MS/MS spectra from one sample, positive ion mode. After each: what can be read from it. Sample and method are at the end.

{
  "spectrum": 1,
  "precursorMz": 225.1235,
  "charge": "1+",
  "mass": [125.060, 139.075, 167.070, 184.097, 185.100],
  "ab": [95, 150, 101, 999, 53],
  "ann": ["C7H9O2+", "C8H11O2+ loss of C3H6N2O", "C9H11O3+ loss of C2H6N2", "C9H14NO3+ loss of C2H3N", ""]
}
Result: Best ion formula, uncertain: C11H17N2O3+. tR 3.2 min.

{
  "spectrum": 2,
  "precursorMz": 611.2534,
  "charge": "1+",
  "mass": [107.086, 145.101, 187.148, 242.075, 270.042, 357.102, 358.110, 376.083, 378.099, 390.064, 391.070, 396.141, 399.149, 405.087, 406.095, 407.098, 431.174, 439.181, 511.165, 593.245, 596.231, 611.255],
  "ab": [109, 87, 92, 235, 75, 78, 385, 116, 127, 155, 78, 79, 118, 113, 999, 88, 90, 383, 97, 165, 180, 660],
  "ann": ["C8H11+", "C11H13+", "C14H19+", "", "", "", "", "C19H11FN5O3+", "C19H13FN5O3+", "", "", "", "", "", "", "", "", "", "C23H21F2N8O4+", "C29H31F2N8O4+ loss of H2O", "C28H30F2N8O5+•", "C29H33F2N8O5+ precursor"]
}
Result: Ion C29H33F2N8O5+; neutral C29H32F2N8O5, RDBE 17; structure open. tR 5.6 min.

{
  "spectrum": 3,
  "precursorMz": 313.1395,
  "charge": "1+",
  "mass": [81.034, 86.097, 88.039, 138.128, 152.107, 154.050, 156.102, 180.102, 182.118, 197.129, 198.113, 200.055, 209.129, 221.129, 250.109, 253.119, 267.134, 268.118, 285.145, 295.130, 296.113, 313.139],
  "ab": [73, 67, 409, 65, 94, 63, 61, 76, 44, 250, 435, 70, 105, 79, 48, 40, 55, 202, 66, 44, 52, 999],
  "ann": ["C5H5O+", "C5H12N+", "C3H6NO2+", "C9H16N+", "C9H14NO+", "C7H8NO3+", "C8H14NO2+", "C10H14NO2+", "C10H16NO2+", "C10H17N2O2+", "C10H16NO3+", "C8H10NO5+", "C11H17N2O2+", "C12H17N2O2+ loss of C2H4O4", "", "C12H17N2O4+ loss of C2H4O2", "C13H19N2O4+ loss of CH2O2", "C13H18NO5+ loss of CH3NO", "C13H21N2O5+ loss of CO", "C14H19N2O5+ loss of H2O", "C14H18NO6+ loss of NH3", "C14H21N2O6+ precursor"]
}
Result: Composition C14H21N2O6+; not identified further. Likely class: Carboxylic acids and derivatives. tR 2.8 min.

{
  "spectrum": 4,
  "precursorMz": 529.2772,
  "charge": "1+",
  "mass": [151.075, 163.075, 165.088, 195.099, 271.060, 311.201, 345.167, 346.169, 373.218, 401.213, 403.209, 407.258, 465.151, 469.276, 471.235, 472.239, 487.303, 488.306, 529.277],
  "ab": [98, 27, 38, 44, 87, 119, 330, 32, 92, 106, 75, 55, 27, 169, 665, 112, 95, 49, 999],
  "ann": ["C9H11O2+", "C10H11O2+", "C8H14NaO2+", "C9H16NaO3+", "C15H11O5+", "C21H27O2+", "C18H26NaO5+", "", "", "", "C21H32NaO6+", "C27H35O3+", "", "", "C25H36NaO7+ loss of C3H6O", "", "", "", "C28H42NaO8+ precursor"]
}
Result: Likely formula C28H42O8 ([M+Na]+, ion C28H42NaO8+). tR 4.7 min.

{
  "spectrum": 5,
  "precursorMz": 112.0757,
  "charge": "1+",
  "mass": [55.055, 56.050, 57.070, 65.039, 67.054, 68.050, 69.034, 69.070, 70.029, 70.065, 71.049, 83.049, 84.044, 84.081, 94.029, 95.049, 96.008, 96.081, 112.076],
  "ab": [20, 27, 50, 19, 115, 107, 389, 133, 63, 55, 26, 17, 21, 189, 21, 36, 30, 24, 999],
  "ann": ["C4H7+ loss of C2H3NO", "C3H6N+ loss of C3H4O", "C4H9+ loss of C2HNO", "C5H5+ loss of CH5NO", "C5H7+ loss of CH3NO", "C4H6N+ loss of C2H4O", "C4H5O+ loss of C2H5N", "C5H9+ loss of HNCO", "C3H4NO+ loss of C3H6", "C4H8N+ loss of C2H2O", "C4H7O+ loss of C2H3N", "C5H7O+ loss of CH3N", "C4H6NO+ loss of C2H4", "C5H10N+ loss of CO", "", "C6H7O+ loss of NH3", "", "", "C6H10NO+ precursor"]
}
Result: Composition C6H10NO+; not identified further. tR 3.1 min.

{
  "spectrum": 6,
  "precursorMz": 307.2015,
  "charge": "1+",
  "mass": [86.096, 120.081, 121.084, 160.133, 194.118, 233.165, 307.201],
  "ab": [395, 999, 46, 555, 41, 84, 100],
  "ann": ["C5H12N+", "C8H10N+", "", "C8H18NO2+", "C11H16NO2+", "C14H21N2O+ loss of C3H6O2", "C17H27N2O3+ precursor"]
}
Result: Likely formula C17H26N2O3 ([M+H]+, ion C17H27N2O3+). Likely class: Carboxylic acids and derivatives. tR 4.0 min.
Ranked candidates for C17H26N2O3 [M+H]+: CCOC(=O)C(CC(C)C)NC(=O)C(N)Cc1ccccc1 (in silico), p=0.20; something else, p=0.80

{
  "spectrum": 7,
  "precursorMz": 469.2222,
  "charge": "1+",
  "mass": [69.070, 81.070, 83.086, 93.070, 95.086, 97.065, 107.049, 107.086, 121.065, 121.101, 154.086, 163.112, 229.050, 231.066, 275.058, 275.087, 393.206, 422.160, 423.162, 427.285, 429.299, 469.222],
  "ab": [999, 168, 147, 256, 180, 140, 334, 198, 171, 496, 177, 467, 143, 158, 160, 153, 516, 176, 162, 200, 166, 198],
  "ann": ["C5H9+", "C6H9+", "C6H11+", "C7H9+", "C7H11+", "C6H9O+", "C7H7O+", "C8H11+", "C8H9O+", "C9H13+", "", "C11H15O+", "C13H9O4+", "C13H11O4+", "", "", "C25H29O4+ loss of C2H4O3", "", "", "", "", "C27H33O7+ precursor"]
}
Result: Composition C27H33O7+; not identified further. tR 6.2 min.

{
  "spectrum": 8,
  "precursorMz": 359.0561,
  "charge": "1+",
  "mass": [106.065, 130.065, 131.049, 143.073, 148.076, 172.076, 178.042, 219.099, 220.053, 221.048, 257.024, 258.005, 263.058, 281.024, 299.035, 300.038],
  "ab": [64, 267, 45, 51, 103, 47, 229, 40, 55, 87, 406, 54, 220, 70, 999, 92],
  "ann": ["C7H8N+", "C9H8N+", "C9H7O+", "", "C9H10NO+", "C11H10NO+", "C10H9ClN+", "", "C12H11ClNO+", "C11H10ClN2O+", "C11H11Cl2N2O+", "", "C13H12ClN2O2+ loss of C2H5ClO2", "C13H11Cl2N2O+ loss of C2H6O3", "C13H13Cl2N2O2+ loss of C2H4O2", ""]
}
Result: Likely formula C15H16Cl2N2O4 ([M+H]+, ion C15H17Cl2N2O4+). tR 3.3 min.

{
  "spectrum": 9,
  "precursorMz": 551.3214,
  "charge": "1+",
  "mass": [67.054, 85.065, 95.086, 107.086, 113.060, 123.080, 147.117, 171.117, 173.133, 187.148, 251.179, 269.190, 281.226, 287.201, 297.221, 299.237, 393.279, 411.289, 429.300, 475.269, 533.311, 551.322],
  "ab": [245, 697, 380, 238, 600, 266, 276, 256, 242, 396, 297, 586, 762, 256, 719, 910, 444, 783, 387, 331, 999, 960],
  "ann": ["C5H7+", "C5H9O+", "C7H11+", "C8H11+", "C6H9O2+", "C8H11O+", "C11H15+", "C13H15+", "C13H17+", "C14H19+", "C19H23+", "C19H25O+", "C21H29+", "C19H27O2+", "C21H29O+", "C21H31O+", "C27H37O2+", "C27H39O3+", "C27H41O4+", "C27H39O7+ loss of C3H8O2", "C30H45O8+ loss of H2O", "C30H47O9+ precursor"]
}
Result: Composition C30H47O9+; not identified further. tR 5.0 min.

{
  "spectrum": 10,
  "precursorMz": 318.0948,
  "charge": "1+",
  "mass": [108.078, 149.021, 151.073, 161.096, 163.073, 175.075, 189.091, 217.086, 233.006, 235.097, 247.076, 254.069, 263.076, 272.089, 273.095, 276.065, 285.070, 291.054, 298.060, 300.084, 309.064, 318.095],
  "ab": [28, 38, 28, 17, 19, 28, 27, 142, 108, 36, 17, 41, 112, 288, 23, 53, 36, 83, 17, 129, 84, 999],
  "ann": ["C5H11NNa+", "C6H6NaO3+", "C7H12NaO2+", "C11H13O+", "C8H12NaO2+", "C11H11O2+", "C12H13O2+", "C13H13O3+", "C9H6NaO6+ loss of C5H11N", "C13H15O4+ loss of CH2NNaO2", "", "", "C11H14NNaO5+•", "C13H15NNaO4+ loss of CH2O2", "", "", "", "", "", "C14H15NNaO5+ loss of H2O", "", "C14H17NNaO6+ precursor"]
}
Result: Likely formula C14H17NO6 ([M+Na]+, ion C14H17NNaO6+). tR 3.5 min.

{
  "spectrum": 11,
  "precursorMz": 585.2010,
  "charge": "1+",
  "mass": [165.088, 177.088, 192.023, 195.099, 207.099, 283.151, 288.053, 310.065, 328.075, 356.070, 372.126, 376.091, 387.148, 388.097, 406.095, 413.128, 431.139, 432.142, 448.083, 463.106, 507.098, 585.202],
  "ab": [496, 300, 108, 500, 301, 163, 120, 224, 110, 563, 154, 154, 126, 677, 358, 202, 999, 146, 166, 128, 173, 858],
  "ann": ["C6H9N6+", "C7H9N6+", "", "", "", "", "", "", "", "", "", "", "", "", "", "", "", "", "C17H12F2N7O6+", "C23H16FN4O6+", "", "C26H27F2N8O6+ precursor"]
}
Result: C26H27F2N8O6+ fits the precursor and fragments; [M+H]+ of C26H26F2N8O6. Structure not assigned. tR 4.7 min.

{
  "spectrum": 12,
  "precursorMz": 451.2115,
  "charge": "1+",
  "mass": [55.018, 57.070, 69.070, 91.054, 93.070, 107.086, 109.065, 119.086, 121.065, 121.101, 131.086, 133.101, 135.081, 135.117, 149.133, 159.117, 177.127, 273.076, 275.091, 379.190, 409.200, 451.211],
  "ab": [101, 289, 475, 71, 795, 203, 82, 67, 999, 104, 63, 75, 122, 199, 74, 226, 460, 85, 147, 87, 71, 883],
  "ann": ["C3H3O+", "C4H9+", "C5H9+", "C7H7+", "C7H9+", "C8H11+", "C7H9O+", "C9H11+", "C8H9O+", "C9H13+", "C10H11+", "C10H13+", "C9H11O+", "C10H15+", "C11H17+", "C12H15+", "C12H17O+", "C15H13O5+", "C15H15O5+", "C24H27O4+ loss of C3H4O2", "C25H29O5+ loss of C2H2O", "C27H31O6+ precursor"]
}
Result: Composition C27H31O6+; not identified further. tR 6.6 min.

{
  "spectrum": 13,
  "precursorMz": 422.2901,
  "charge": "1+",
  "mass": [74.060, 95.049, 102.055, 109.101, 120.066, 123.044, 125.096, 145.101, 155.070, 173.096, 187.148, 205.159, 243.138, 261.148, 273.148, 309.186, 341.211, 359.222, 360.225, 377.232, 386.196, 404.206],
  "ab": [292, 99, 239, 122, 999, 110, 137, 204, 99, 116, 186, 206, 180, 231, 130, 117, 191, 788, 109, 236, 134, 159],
  "ann": ["", "C6H7O+", "", "C8H13+", "", "C7H7O2+", "C8H13O+", "C11H13+", "C8H11O3+", "C12H13O+", "C14H19+", "C14H21O+", "", "C16H21O3+", "", "C21H25O2+", "C22H29O3+ loss of C2H11NO2", "C22H31O4+ loss of C2H9NO", "", "C22H33O5+ loss of C2H7N", "", ""]
}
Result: Composition C24H40NO5+; not identified further. tR 5.1 min.

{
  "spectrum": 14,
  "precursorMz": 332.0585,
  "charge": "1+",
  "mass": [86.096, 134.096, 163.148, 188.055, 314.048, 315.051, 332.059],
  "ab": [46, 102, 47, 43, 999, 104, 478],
  "ann": ["", "", "", "", "C16H12NO4S+ loss of H2O", "", "C16H14NO5S+ precursor"]
}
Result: Formula only (level 4): C16H13NO5S, [M+H]+. tR 4.6 min.

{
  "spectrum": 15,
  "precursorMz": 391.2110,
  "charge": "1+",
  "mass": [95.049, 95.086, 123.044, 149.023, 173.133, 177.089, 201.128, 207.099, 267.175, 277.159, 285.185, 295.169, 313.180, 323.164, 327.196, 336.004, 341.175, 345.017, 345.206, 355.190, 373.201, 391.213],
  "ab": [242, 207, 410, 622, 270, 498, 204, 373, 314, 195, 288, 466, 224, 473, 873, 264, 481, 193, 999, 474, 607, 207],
  "ann": ["C6H7O+", "C7H11+", "C7H7O2+", "C8H5O3+", "C13H17+", "", "C14H17O+", "", "C19H23O+", "C20H21O+", "C19H25O2+", "C20H23O2+ loss of C2H8O4", "C20H25O3+ loss of C2H6O3", "C21H23O3+ loss of CH8O3", "C21H27O3+ loss of CH2O2 + H2O", "", "C21H25O4+ loss of CH6O2", "", "C21H29O4+ loss of CH2O2", "C22H27O4+ loss of 2 H2O", "C22H29O5+ loss of H2O", "C22H31O6+ precursor"]
}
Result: Composition C22H31O6+; not identified further. tR 4.5 min.

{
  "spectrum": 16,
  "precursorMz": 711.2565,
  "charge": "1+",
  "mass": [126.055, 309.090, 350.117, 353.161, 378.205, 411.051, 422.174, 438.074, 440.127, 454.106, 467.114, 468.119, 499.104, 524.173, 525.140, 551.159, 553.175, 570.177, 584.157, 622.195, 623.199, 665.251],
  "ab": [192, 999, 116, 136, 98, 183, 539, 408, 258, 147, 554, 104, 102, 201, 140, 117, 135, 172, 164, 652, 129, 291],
  "ann": ["C6H8NO2+", "C5H17N4O11+", "C24H16NO2+", "", "", "C12H15N2O14+", "", "C11H20NO17+", "C12H26NO16+", "C12H24NO17+", "C16H23N2O14+", "", "C16H23N2O16+", "C19H30N3O14+", "C15H29N2O18+", "", "C22H33O16+", "C20H32N3O16+", "C20H30N3O17+", "C23H34N4O16+•", "", "C26H41N4O16+ loss of CH2O2"]
}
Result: Ion C27H43N4O18+; neutral C27H42N4O18, RDBE 9; structure open. tR 4.6 min.

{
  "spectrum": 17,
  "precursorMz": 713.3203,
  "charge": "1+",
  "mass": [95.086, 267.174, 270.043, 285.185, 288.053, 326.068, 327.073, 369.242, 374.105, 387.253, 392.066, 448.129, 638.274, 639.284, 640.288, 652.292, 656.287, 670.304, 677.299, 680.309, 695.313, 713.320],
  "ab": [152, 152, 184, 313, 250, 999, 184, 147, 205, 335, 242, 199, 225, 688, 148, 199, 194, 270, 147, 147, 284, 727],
  "ann": ["C7H11+", "C19H23O+", "", "C19H25O2+", "C12H7FN5O3+", "", "", "", "", "", "", "", "C34H36N7O6+ loss of C3H6FN", "", "", "", "", "", "C37H38FN8O4+ loss of 2 H2O", "C36H40N8O6+•", "C37H40FN8O5+ loss of H2O", "C37H42FN8O6+ precursor"]
}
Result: Formula only (level 4): C37H41FN8O6, [M+H]+. tR 5.1 min.

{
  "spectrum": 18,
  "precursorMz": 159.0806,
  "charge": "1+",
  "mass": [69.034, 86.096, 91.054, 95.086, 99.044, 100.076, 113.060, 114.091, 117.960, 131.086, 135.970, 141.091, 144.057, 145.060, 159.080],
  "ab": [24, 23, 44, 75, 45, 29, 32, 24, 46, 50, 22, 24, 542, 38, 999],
  "ann": ["C4H5O+ loss of C7H6", "", "C7H7+ loss of C4H4O", "", "", "", "", "", "", "C10H11+ loss of CO", "", "", "C10H8O+•", "", "C11H11O+ precursor"]
}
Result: Likely formula C11H10O ([M+H]+, ion C11H11O+). tR 2.9 min.
Ranked candidates for C11H10O [M+H]+: 2-methoxynaphthalene, COc1ccc2ccccc2c1, p=0.06; 1-methoxynaphthalene, COc1cccc2ccccc12, p=0.06; something else, p=0.88

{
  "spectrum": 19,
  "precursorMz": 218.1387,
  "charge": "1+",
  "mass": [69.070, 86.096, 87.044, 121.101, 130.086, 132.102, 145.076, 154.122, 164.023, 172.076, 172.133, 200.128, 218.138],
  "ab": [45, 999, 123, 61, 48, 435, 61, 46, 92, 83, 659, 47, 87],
  "ann": ["", "C5H12N+", "C4H7O2+", "", "C6H12NO2+ loss of C4H8O2", "C6H14NO2+ loss of C4H6O2", "", "C9H16NO+ loss of CH2O2 + H2O", "", "", "C9H18NO2+ loss of CH2O2", "C10H18NO3+ loss of H2O", "C10H20NO4+ precursor"]
}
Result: Level 3: related to the [M+H]+ ion of 3-hydroxybutyroyl 2-aminopentanoic acid, CCCC(NC(=O)CC(C)O)C(=O)O, with +CH2 (+14.0157 Da). Ion C10H20NO4+, neutral C10H19NO4. Most simply one more CH2 (methylated form or homolog), position undetermined. Treat the relationship as a lead only. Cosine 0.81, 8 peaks. tR 2.8 min.

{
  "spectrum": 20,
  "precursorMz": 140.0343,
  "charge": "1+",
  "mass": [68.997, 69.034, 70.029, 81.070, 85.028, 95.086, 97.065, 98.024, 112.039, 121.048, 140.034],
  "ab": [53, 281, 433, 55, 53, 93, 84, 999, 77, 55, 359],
  "ann": ["C3HO2+ loss of C3H5NO", "C4H5O+ loss of C2HNO2", "C3H4NO+ loss of C3H2O2", "", "C4H5O2+ loss of C2HNO", "", "", "C4H4NO2+ loss of C2H2O", "C5H6NO2+ loss of CO", "", "C6H6NO3+ precursor"]
}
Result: Composition C6H6NO3+; not identified further. tR 3.1 min.

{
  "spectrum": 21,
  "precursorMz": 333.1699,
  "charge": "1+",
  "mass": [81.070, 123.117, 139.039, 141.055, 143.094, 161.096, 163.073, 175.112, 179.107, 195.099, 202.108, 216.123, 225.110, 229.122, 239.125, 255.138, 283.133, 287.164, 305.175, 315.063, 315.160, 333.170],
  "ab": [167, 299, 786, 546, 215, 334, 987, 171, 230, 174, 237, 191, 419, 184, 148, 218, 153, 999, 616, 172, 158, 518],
  "ann": ["C6H9+", "C9H15+", "C7H7O3+", "C7H9O3+", "", "C11H13O+", "", "C12H15O+", "C11H15O2+", "", "", "", "", "C15H17O2+", "", "C17H19O2+ loss of C2H6O3", "C18H19O3+ loss of CH6O2", "C18H23O3+ loss of CH2O2", "C18H25O4+ loss of CO", "", "C19H23O4+ loss of H2O", "C19H25O5+ precursor"]
}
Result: Composition C19H25O5+; not identified further. tR 3.6 min.

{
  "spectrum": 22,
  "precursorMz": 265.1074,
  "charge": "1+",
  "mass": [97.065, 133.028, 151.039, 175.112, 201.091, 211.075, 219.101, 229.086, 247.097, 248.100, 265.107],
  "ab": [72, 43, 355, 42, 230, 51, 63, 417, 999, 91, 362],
  "ann": ["", "", "C8H7O3+", "", "C13H13O2+ loss of CH2O2 + H2O", "C14H11O2+ loss of 3 H2O", "C13H15O3+ loss of CH2O2", "C14H13O3+ loss of 2 H2O", "C14H15O4+ loss of H2O", "", "C14H17O5+ precursor"]
}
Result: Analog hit: 2,4-diacetylphloroglucinol | CC(=O)c1c(O)cc(O)c(C(C)=O)c1O | [M+H]+ | delta +54.0470 | +C4H6. Formula C14H16O5, [M+H]+. Treat the relationship as a lead only. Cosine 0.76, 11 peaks. tR 3.8 min.

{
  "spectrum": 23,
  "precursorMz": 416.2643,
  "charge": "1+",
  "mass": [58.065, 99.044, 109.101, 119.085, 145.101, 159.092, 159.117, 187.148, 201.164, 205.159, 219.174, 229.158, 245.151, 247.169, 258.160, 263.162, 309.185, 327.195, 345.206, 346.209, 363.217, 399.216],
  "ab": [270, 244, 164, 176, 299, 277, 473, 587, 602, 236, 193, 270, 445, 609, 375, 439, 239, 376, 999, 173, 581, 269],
  "ann": ["", "C5H7O2+", "C8H13+", "C9H11+", "C11H13+", "", "C12H15+", "C14H19+", "C15H21+", "C14H21O+", "C15H23O+", "", "", "", "", "", "", "C21H27O3+ loss of H11NO4", "C21H29O4+ loss of H9NO3", "", "C21H31O5+ loss of 2 H2O + NH3", ""]
}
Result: Composition C21H38NO7+; not identified further. tR 3.7 min.

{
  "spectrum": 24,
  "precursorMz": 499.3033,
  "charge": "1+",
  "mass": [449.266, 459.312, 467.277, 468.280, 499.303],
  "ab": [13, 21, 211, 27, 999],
  "ann": ["", "C28H43O5+ loss of HNaO", "C27H40NaO5+ loss of CH4O", "", "C28H44NaO6+ precursor"]
}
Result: Likely formula C28H44O6 ([M+Na]+, ion C28H44NaO6+). tR 5.9 min.

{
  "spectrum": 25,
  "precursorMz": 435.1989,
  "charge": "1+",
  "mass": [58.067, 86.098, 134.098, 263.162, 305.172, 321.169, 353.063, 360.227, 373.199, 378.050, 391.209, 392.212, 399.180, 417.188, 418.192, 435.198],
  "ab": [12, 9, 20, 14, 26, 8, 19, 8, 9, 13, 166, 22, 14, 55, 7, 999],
  "ann": ["", "", "", "C14H24NaO3+", "C16H26NaO4+", "", "", "", "C20H30NaO5+ loss of CH2O3", "", "C20H32NaO6+ loss of CO2", "", "", "C21H30NaO7+ loss of H2O", "", "C21H32NaO8+ precursor"]
}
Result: Likely formula C21H32O8 ([M+Na]+, ion C21H32NaO8+). tR 3.6 min.

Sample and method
Organism or sample type: Alternaria
Mass spectrometer: Q Exactive
Study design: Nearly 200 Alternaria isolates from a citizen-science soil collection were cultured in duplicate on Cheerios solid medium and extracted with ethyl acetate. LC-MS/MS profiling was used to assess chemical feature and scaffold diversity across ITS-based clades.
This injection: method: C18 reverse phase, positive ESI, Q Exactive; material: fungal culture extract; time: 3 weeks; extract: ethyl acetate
Data set: Chemical and Genetic Fungal Diversity
